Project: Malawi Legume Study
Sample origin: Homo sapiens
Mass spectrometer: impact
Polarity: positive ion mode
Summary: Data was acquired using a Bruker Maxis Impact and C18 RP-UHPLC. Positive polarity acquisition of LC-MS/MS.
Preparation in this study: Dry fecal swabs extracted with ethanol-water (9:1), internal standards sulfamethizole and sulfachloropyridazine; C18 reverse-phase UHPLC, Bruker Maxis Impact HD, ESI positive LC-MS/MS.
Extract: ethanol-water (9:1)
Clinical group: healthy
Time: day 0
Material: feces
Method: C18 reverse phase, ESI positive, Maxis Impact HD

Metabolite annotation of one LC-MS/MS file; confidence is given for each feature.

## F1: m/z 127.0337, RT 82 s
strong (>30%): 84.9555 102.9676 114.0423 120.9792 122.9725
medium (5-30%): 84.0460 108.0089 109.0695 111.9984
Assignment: No confident match or formula.

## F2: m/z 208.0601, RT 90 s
strong (>30%): 162.0545 [C9H8NO2+ loss of CH2O2] 190.0519 [C10H8NO3+ loss of H2O]
medium (5-30%): 148.0376 [C8H6NO2+ loss of C2H4O2] 163.0557 208.0595 [C10H10NO4+ precursor]
weak (<5%): 105.0345 116.0463 134.0483 144.0434 [C9H6NO+ loss of CH2O2 + H2O] 150.0874 179.0003 189.0906 191.0340 204.0629
Assignment: C10H10NO4+; most likely C10H9NO4 as [M+H]+. No structure assigned.
Possible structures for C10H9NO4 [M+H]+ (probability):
- 0.08 2-(6-hydroxy-2-oxo-1,3-dihydroindol-3-yl)acetic acid, O=C(O)CC1C(=O)Nc2cc(O)ccc21
- 0.07 2-(7-hydroxy-2-oxo-1,3-dihydroindol-3-yl)acetic acid, O=C(O)CC1C(=O)Nc2c(O)cccc21
- 0.05 2-(5-hydroxy-2-oxo-1,3-dihydroindol-3-yl)acetic acid, O=C(O)CC1C(=O)Nc2ccc(O)cc21 (in silico)
- 0.80 something else

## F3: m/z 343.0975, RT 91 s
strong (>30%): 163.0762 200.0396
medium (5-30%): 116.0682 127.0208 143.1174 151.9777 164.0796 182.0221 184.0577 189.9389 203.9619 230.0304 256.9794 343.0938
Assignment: Unassigned.

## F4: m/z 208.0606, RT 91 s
strong (>30%): 162.0543 [C9H8NO2+ loss of CH2O2] 190.0503 [C10H8NO3+ loss of H2O]
medium (5-30%): 163.0580 208.0589 [C10H10NO4+ precursor]
weak (<5%): 116.0481 134.0602 144.0430 [C9H6NO+ loss of CH2O2 + H2O]
Assignment: C10H10NO4+; most likely C10H9NO4 as [M+H]+. No structure assigned.
Possible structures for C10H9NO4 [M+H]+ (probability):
- 0.08 2-(6-hydroxy-2-oxo-1,3-dihydroindol-3-yl)acetic acid, O=C(O)CC1C(=O)Nc2cc(O)ccc21
- 0.07 2-(7-hydroxy-2-oxo-1,3-dihydroindol-3-yl)acetic acid, O=C(O)CC1C(=O)Nc2c(O)cccc21
- 0.05 2-(5-hydroxy-2-oxo-1,3-dihydroindol-3-yl)acetic acid, O=C(O)CC1C(=O)Nc2ccc(O)cc21 (in silico)
- 0.80 something else

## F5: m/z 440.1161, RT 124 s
strong (>30%): 440.1159 [C17H23NNaO11+ precursor]
medium (5-30%): 380.0893 422.1062 [C17H21NNaO10+ loss of H2O]
weak (<5%): 150.0543 178.0475 [C7H9NNaO3+] 258.0366 [C11H9NNaO5+] 324.0168 336.0266 347.6569 355.2110 381.0352 386.4267 405.1086 417.0779
Assignment: C17H23NNaO11+; most likely C17H23NO11 as [M+Na]+. No structure assigned. Another ion of the same compound would help confirm this.
